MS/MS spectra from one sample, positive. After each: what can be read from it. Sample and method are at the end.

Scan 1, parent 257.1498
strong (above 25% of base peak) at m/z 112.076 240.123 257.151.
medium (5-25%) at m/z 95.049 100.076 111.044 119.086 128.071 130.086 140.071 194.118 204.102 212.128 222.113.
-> Ion formula C12H21N2O4+; adduct and structure open. Retention 2.2 min.
Peak formulas, by exact mass: 257.151 C12H21N2O4+ precursor; 240.123 C12H18NO4+ loss of NH3; 222.113 C12H16NO3+ loss of H2O + NH3; 212.128 C11H18NO3+ loss of CH3NO; 204.102 C12H14NO2+ loss of 2 H2O + NH3; 194.118 C11H16NO2+ loss of CH5NO2; 140.071 C7H10NO2+ loss of C5H11NO2; 130.086 C6H12NO2+ loss of C6H9NO2; 128.071 C6H10NO2+ loss of C6H11NO2; 119.086 C9H11+ loss of C3H10N2O4; 112.076 C6H10NO+ loss of C6H11NO3; 111.044 C6H7O2+ loss of C6H14N2O2; 100.076 C5H10NO+ loss of C7H11NO3; 95.049 C6H7O+ loss of C6H14N2O3

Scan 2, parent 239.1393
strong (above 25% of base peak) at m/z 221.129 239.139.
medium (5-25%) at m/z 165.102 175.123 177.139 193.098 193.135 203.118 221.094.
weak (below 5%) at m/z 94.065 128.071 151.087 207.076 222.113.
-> Ion formula C12H19N2O3+; adduct and structure open. Retention 2.2 min.
Peak formulas, by exact mass: 239.139 C12H19N2O3+ precursor; 222.113 C12H16NO3+ loss of NH3; 221.129 C12H17N2O2+ loss of H2O; 203.118 C12H15N2O+ loss of 2 H2O; 193.135 C11H17N2O+ loss of CH2O2; 193.098 C10H13N2O2+ loss of C2H6O; 177.139 C11H17N2+ loss of CH2O3; 175.123 C11H15N2+ loss of CH2O2 + H2O; 165.102 C9H13N2O+ loss of C3H6O2; 151.087 C8H11N2O+ loss of C4H8O2; 128.071 C6H10NO2+ loss of C6H9NO; 94.065 C6H8N+ loss of C6H11NO3

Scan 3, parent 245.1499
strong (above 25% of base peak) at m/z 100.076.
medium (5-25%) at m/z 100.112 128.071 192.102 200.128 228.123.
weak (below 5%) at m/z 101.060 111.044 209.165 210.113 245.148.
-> C11H21N2O4+; most likely C11H20N2O4 as [M+H]+. No structure assigned. Retention 2.3 min.
Peak formulas, by exact mass: 245.148 C11H21N2O4+ precursor; 228.123 C11H18NO4+ loss of NH3; 210.113 C11H16NO3+ loss of H2O + NH3; 200.128 C10H18NO3+ loss of CH3NO; 192.102 C11H14NO2+ loss of 2 H2O + NH3; 128.071 C6H10NO2+ loss of C5H11NO2; 111.044 C6H7O2+ loss of C5H14N2O2; 100.112 C6H14N+ loss of C5H7NO4; 100.076 C5H10NO+ loss of C6H11NO3

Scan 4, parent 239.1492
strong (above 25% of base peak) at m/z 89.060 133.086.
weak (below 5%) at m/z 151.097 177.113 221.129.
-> Ion formula C10H23O6+; adduct and structure open. May be an in-source fragment. Retention 2.4 min.
Peak formulas, by exact mass: 133.086 C6H13O3+ loss of C4H10O3; 89.060 C4H9O2+ loss of C6H14O4

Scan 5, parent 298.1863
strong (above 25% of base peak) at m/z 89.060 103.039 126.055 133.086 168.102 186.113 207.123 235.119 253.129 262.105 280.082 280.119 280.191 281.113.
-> Ion formula C12H28NO7+; adduct and structure open. Retention 2.5 min.
Peak formulas, by exact mass: 253.129 C10H21O7+ loss of C2H7N; 235.119 C10H19O6+ loss of C2H9NO; 207.123 C9H19O5+ loss of C3H9NO2; 186.113 C9H16NO3+ loss of C3H12O4; 168.102 C9H14NO2+ loss of C3H14O5; 133.086 C6H13O3+ loss of C6H15NO4; 103.039 C4H7O3+ loss of C8H21NO4; 89.060 C4H9O2+

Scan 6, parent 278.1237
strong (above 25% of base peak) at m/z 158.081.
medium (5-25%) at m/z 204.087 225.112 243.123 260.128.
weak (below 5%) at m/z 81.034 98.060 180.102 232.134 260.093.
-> C11H20NO7+; most likely C11H19NO7 as [M+H]+. No structure assigned. Retention 2.5 min.
Peak formulas, by exact mass: 204.087 C8H14NO5+ loss of C3H6O2; 158.081 C7H12NO3+ loss of C4H8O4; 98.060 C5H8NO+ loss of C6H12O6; 81.034 C5H5O+ loss of C6H15NO6

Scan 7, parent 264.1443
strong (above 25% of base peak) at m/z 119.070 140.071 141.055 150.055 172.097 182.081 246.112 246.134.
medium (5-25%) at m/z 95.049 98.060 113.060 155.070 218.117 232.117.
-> C11H22NO6+; most likely C11H21NO6 as [M+H]+. No structure assigned. Retention 2.6 min.
Peak formulas, by exact mass: 246.134 C11H20NO5+ loss of H2O; 182.081 C9H12NO3+ loss of C2H10O3; 172.097 C8H14NO3+ loss of C3H8O3; 155.070 C8H11O3+ loss of C3H11NO3; 150.055 C8H8NO2+ loss of C3H14O4; 141.055 C7H9O3+ loss of C4H13NO3; 140.071 C7H10NO2+ loss of C4H12O4; 119.070 C5H11O3+ loss of C6H11NO3; 113.060 C6H9O2+ loss of C5H13NO4; 98.060 C5H8NO+ loss of C6H14O5; 95.049 C6H7O+ loss of C5H15NO5

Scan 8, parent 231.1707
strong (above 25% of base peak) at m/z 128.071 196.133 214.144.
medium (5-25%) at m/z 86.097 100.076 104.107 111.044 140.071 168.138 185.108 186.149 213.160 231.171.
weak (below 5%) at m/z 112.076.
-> Ion formula C11H23N2O3+; adduct and structure open. Likely class: Fatty Acyls. Retention 2.6 min.
Peak formulas, by exact mass: 231.171 C11H23N2O3+ precursor; 214.144 C11H20NO3+ loss of NH3; 213.160 C11H21N2O2+ loss of H2O; 196.133 C11H18NO2+ loss of H2O + NH3; 186.149 C10H20NO2+ loss of CH3NO; 168.138 C10H18NO+ loss of CH5NO2; 128.071 C6H10NO2+ loss of C5H13NO; 112.076 C6H10NO+ loss of C5H13NO2; 111.044 C6H7O2+ loss of C5H16N2O; 104.107 C5H14NO+ loss of C6H9NO2; 100.076 C5H10NO+ loss of C6H13NO2; 86.097 C5H12N+ loss of C6H11NO3
Structure candidates for C11H22N2O3 [M+H]+, most likely first: 0.14 NC(=O)CCCCC(=O)NCCCCCO (in silico); 0.86 something else

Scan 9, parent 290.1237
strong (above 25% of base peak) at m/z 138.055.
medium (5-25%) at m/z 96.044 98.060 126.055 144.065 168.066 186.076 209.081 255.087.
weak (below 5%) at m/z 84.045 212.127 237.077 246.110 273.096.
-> Ion formula C12H20NO7+; adduct and structure open. Likely class: Organooxygen compounds. Retention 2.6 min.
Peak formulas, by exact mass: 255.087 C12H15O6+ loss of H2O + NH3; 237.077 C12H13O5+ loss of 2 H2O + NH3; 209.081 C11H13O4+ loss of CH7NO3; 186.076 C8H12NO4+ loss of C4H8O3; 168.066 C8H10NO3+ loss of C4H10O4; 144.065 C6H10NO3+ loss of C6H10O4; 138.055 C7H8NO2+ loss of C5H12O5; 126.055 C6H8NO2+ loss of C6H12O5; 98.060 C5H8NO+ loss of C7H12O6; 96.044 C5H6NO+ loss of C7H14O6; 84.045 C4H6NO+

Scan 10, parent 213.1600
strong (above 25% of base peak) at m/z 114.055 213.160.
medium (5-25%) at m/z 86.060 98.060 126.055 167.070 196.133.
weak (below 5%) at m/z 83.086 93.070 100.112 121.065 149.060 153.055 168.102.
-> Ion formula C11H21N2O2+; adduct and structure open. Retention 2.6 min.
Peak formulas, by exact mass: 213.160 C11H21N2O2+ precursor; 196.133 C11H18NO2+ loss of NH3; 168.102 C9H14NO2+ loss of C2H7N; 126.055 C6H8NO2+ loss of C5H13N; 121.065 C8H9O+ loss of C3H12N2O; 114.055 C5H8NO2+ loss of C6H13N; 100.112 C6H14N+ loss of C5H7NO2; 98.060 C5H8NO+ loss of C6H13NO; 93.070 C7H9+ loss of C4H12N2O2; 86.060 C4H8NO+ loss of C7H13NO; 83.086 C6H11+ loss of C5H10N2O2

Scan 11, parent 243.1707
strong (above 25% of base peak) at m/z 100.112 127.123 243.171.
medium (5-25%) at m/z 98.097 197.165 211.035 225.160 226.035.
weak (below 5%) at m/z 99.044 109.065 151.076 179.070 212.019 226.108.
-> C12H23N2O3+; most likely C12H22N2O3 as [M+H]+. No structure assigned. Retention 2.6 min.
Peak formulas, by exact mass: 243.171 C12H23N2O3+ precursor; 225.160 C12H21N2O2+ loss of H2O; 197.165 C11H21N2O+ loss of CH2O2; 151.076 C9H11O2+ loss of C3H12N2O; 127.123 C7H15N2+ loss of C5H8O3; 109.065 C7H9O+ loss of C5H14N2O2; 100.112 C6H14N+ loss of C6H9NO3; 99.044 C5H7O2+ loss of C7H16N2O; 98.097 C6H12N+ loss of C6H11NO3

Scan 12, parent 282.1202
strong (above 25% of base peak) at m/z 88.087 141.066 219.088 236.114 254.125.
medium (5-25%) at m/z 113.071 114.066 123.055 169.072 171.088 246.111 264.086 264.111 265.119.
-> C11H16N5O4+; most likely C11H15N5O4 as [M+H]+. No structure assigned. Retention 2.7 min.
Peak formulas, by exact mass: 264.086 C11H12N4O4+•; 254.125 C10H16N5O3+ loss of CO; 236.114 C10H14N5O2+ loss of CH2O2; 219.088 C10H11N4O2+ loss of CH5NO2; 171.088 C6H11N4O2+ loss of C5H5NO2; 169.072 C6H9N4O2+ loss of C5H7NO2; 141.066 C6H9N2O2+ loss of C5H7N3O2; 123.055 C6H7N2O+ loss of C5H9N3O3; 114.066 C4H8N3O+ loss of C7H8N2O3; 113.071 C5H9N2O+ loss of C6H7N3O3; 88.087 C3H10N3+ loss of C8H6N2O4

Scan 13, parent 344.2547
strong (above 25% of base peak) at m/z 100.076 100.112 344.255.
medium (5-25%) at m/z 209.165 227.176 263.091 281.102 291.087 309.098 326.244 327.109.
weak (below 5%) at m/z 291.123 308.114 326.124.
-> C17H34N3O4+; most likely C17H33N3O4 as [M+H]+. No structure assigned. Retention 2.8 min.
Peak formulas, by exact mass: 344.255 C17H34N3O4+ precursor; 326.244 C17H32N3O3+ loss of H2O; 227.176 C12H23N2O2+ loss of C5H11NO2; 209.165 C12H21N2O+ loss of C5H13NO3; 100.112 C6H14N+; 100.076 C5H10NO+

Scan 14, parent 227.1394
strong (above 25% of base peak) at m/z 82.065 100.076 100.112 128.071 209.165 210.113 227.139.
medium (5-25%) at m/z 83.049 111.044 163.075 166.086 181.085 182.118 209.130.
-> C11H19N2O3+; most likely C11H18N2O3 as [M+H]+. No structure assigned. Retention 2.8 min.
Peak formulas, by exact mass: 227.139 C11H19N2O3+ precursor; 210.113 C11H16NO3+ loss of NH3; 182.118 C10H16NO2+ loss of CH3NO; 166.086 C9H12NO2+ loss of C2H7NO; 163.075 C10H11O2+ loss of CH8N2O; 128.071 C6H10NO2+ loss of C5H9NO; 111.044 C6H7O2+ loss of C5H12N2O; 100.112 C6H14N+ loss of C5H5NO3; 100.076 C5H10NO+ loss of C6H9NO2; 83.049 C5H7O+ loss of C6H12N2O2; 82.065 C5H8N+ loss of C6H11NO3

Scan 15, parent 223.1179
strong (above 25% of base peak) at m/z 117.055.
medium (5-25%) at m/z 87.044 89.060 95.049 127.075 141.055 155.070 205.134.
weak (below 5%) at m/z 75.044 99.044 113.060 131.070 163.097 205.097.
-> C9H19O6+; most likely C9H18O6 as [M+H]+. No structure assigned. Retention 2.8 min.
Peak formulas, by exact mass: 155.070 C8H11O3+ loss of CH8O3; 141.055 C7H9O3+ loss of C2H10O3; 127.075 C7H11O2+ loss of C2H8O4; 117.055 C5H9O3+ loss of C4H10O3; 95.049 C6H7O+ loss of C3H12O5; 89.060 C4H9O2+ loss of C5H10O4; 87.044 C4H7O2+ loss of C5H12O4

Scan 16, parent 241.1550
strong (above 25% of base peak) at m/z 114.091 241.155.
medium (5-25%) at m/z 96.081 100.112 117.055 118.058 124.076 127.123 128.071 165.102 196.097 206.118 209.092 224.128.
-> Ion formula C12H21N2O3+; adduct and structure open. Retention 2.8 min.
Peak formulas, by exact mass: 241.155 C12H21N2O3+ precursor; 224.128 C12H18NO3+ loss of NH3; 206.118 C12H16NO2+ loss of H2O + NH3; 196.097 C10H14NO3+ loss of C2H7N; 165.102 C9H13N2O+ loss of C3H8O2; 128.071 C6H10NO2+ loss of C6H11NO; 127.123 C7H15N2+ loss of C5H6O3; 124.076 C7H10NO+ loss of C5H11NO2; 117.055 C5H9O3+ loss of C7H12N2; 114.091 C6H12NO+ loss of C6H9NO2; 100.112 C6H14N+ loss of C6H7NO3; 96.081 C6H10N+ loss of C6H11NO3

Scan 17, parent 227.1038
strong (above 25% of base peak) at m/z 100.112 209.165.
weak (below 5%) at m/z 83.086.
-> Not annotated. Retention 2.9 min.

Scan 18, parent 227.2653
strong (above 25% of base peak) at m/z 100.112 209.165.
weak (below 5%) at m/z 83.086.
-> No confident match or formula. Retention 2.9 min.

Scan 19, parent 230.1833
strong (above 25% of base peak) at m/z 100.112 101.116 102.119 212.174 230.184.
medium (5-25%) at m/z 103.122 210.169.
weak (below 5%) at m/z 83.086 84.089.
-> Not annotated. Retention 2.9 min.

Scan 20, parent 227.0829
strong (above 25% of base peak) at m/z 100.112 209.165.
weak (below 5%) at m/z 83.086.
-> Unassigned. Retention 2.9 min.

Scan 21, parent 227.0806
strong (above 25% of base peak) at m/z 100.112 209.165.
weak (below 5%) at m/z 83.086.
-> Unknown. Retention 2.9 min.

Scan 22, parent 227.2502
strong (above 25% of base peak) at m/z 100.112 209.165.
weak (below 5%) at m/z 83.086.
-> Unassigned. Retention 2.9 min.

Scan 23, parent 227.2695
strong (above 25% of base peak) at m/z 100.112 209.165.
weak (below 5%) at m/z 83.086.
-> No annotation. Retention 3.0 min.

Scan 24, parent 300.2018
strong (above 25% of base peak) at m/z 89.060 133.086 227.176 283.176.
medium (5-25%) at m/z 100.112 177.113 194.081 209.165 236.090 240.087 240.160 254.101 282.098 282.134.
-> Ion formula C12H30NO7+; adduct and structure open. Another ion of the same compound would help confirm this. Retention 3.0 min.
Peak formulas, by exact mass: 283.176 C12H27O7+ loss of NH3; 133.086 C6H13O3+ loss of C6H17NO4; 89.060 C4H9O2+

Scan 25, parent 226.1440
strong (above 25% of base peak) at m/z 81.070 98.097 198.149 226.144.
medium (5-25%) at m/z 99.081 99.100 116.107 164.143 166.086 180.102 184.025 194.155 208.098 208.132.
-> Ion formula C12H20NO3+; adduct and structure open. Retention 3.0 min.
Peak formulas, by exact mass: 226.144 C12H20NO3+ precursor; 208.132 C12H18NO2+ loss of H2O; 198.149 C11H20NO2+ loss of CO; 180.102 C10H14NO2+ loss of C2H6O; 166.086 C9H12NO2+ loss of C3H8O; 164.143 C11H18N+ loss of CH2O3; 116.107 C6H14NO+ loss of C6H6O2; 99.081 C6H11O+ loss of C6H9NO2; 98.097 C6H12N+ loss of C6H8O3; 81.070 C6H9+ loss of C6H11NO3

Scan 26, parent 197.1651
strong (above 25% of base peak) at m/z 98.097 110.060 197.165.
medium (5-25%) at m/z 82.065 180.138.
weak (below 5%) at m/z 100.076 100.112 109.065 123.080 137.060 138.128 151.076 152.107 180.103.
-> Ion formula C11H21N2O+; adduct and structure open. Retention 3.0 min.
Peak formulas, by exact mass: 197.165 C11H21N2O+ precursor; 180.138 C11H18NO+ loss of NH3; 152.107 C9H14NO+ loss of C2H7N; 138.128 C9H16N+ loss of C2H5NO; 110.060 C6H8NO+ loss of C5H13N; 109.065 C7H9O+ loss of C4H12N2; 100.112 C6H14N+ loss of C5H7NO; 100.076 C5H10NO+ loss of C6H11N; 98.097 C6H12N+ loss of C5H9NO; 82.065 C5H8N+ loss of C6H13NO

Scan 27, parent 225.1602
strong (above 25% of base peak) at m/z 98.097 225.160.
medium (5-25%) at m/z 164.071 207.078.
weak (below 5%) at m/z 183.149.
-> Ion formula C12H21N2O2+; adduct and structure open. Retention 3.2 min.
Peak formulas, by exact mass: 225.160 C12H21N2O2+ precursor; 98.097 C6H12N+ loss of C6H9NO2

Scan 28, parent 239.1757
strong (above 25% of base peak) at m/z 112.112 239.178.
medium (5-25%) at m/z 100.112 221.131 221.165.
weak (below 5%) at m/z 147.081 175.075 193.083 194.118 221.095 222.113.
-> Ion formula C13H23N2O2+; adduct and structure open. Retention 3.2 min.
Peak formulas, by exact mass: 239.178 C13H23N2O2+ precursor; 221.165 C13H21N2O+ loss of H2O; 194.118 C11H16NO2+ loss of C2H7N; 112.112 C7H14N+ loss of C6H9NO2; 100.112 C6H14N+ loss of C7H9NO2

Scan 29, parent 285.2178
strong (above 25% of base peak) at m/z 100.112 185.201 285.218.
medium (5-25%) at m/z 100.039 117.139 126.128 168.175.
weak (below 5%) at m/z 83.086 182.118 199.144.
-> Ion C15H29N2O3+; neutral C15H28N2O3, RDBE 3; structure open. Retention 3.2 min.
Peak formulas, by exact mass: 285.218 C15H29N2O3+ precursor; 185.201 C11H25N2+ loss of C4H4O3; 182.118 C10H16NO2+ loss of C5H13NO; 168.175 C11H22N+ loss of C4H7NO3; 126.128 C8H16N+ loss of C7H13NO3; 117.139 C6H17N2+ loss of C9H12O3; 100.112 C6H14N+ loss of C9H15NO3; 100.039 C4H6NO2+ loss of C11H23NO

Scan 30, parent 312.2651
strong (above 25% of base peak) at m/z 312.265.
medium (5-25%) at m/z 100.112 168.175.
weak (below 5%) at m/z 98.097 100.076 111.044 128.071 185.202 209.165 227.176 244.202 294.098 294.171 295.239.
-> Ion formula C17H34N3O2+; adduct and structure open. Retention 3.3 min.
Peak formulas, by exact mass: 312.265 C17H34N3O2+ precursor; 295.239 C17H31N2O2+ loss of NH3; 244.202 C12H26N3O2+ loss of C5H8; 227.176 C12H23N2O2+ loss of C5H11N; 209.165 C12H21N2O+ loss of C5H13NO; 185.202 C11H25N2+ loss of C6H9NO2; 168.175 C11H22N+ loss of C6H12N2O2; 128.071 C6H10NO2+ loss of C11H24N2; 111.044 C6H7O2+; 100.112 C6H14N+; 100.076 C5H10NO+; 98.097 C6H12N+

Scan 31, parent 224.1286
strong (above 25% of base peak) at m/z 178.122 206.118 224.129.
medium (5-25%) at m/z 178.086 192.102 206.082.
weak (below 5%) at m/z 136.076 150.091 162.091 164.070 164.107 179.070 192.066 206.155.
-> Ion formula C12H18NO3+; adduct and structure open. Retention 3.3 min.
Peak formulas, by exact mass: 224.129 C12H18NO3+ precursor; 206.118 C12H16NO2+ loss of H2O; 192.102 C11H14NO2+ loss of CH4O; 178.122 C11H16NO+ loss of CH2O2; 178.086 C10H12NO2+ loss of C2H6O; 164.107 C10H14NO+ loss of C2H4O2; 164.070 C9H10NO2+ loss of C3H8O; 162.091 C10H12NO+ loss of C2H6O2; 136.076 C8H10NO+ loss of C4H8O2

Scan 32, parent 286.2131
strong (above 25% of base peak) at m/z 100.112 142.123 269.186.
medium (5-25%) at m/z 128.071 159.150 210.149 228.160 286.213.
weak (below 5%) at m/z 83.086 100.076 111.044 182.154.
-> C14H28N3O3+; most likely C14H27N3O3 as [M+H]+. No structure assigned. Retention 3.3 min.
Peak formulas, by exact mass: 286.213 C14H28N3O3+ precursor; 269.186 C14H25N2O3+ loss of NH3; 228.160 C12H22NO3+ loss of C2H6N2; 210.149 C12H20NO2+ loss of C2H8N2O; 182.154 C11H20NO+ loss of C3H8N2O2; 159.150 C8H19N2O+ loss of C6H9NO2; 142.123 C8H16NO+ loss of C6H12N2O2; 128.071 C6H10NO2+ loss of C8H18N2O; 100.112 C6H14N+ loss of C8H14N2O3; 83.086 C6H11+
Structure candidates for C14H27N3O3 [M+H]+, most likely first: 0.19 CC(=O)NCCCCCCNC(=O)CCCCC(N)=O (in silico); 0.81 something else

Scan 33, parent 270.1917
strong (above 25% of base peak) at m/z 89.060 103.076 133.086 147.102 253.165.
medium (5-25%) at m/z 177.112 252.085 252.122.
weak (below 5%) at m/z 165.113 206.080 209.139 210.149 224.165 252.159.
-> Best structure, with high confidence: 2,5,8,11,14-Pentaoxahexadecan-16-ol, COCCOCCOCCOCCOCCO (C11H24O6, [M+NH4]+). Retention 3.3 min.
Peak formulas, by exact mass: 253.165 C11H25O6+ loss of NH3; 209.139 C9H21O5+ loss of C2H7NO; 177.112 C8H17O4+ loss of C3H11NO2; 147.102 C7H15O3+ loss of C4H13NO3; 133.086 C6H13O3+ loss of C5H15NO3; 103.076 C5H11O2+ loss of C6H17NO4; 89.060 C4H9O2+ loss of C7H19NO4
Structure candidates for C11H24O6 [M+NH4]+, most likely first: 0.93 2,5,8,11,14-Pentaoxahexadecan-16-ol, COCCOCCOCCOCCOCCO; 0.07 something else

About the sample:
Source given for the study: environmental samples
Instrument: Q Exactive
Study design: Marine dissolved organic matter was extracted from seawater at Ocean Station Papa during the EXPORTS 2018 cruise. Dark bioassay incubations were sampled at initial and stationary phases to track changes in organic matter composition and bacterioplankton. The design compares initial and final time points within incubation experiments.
Extract: PPL solid-phase extraction, methanol eluate
Material: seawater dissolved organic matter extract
Setting: dark incubation experiment
Study: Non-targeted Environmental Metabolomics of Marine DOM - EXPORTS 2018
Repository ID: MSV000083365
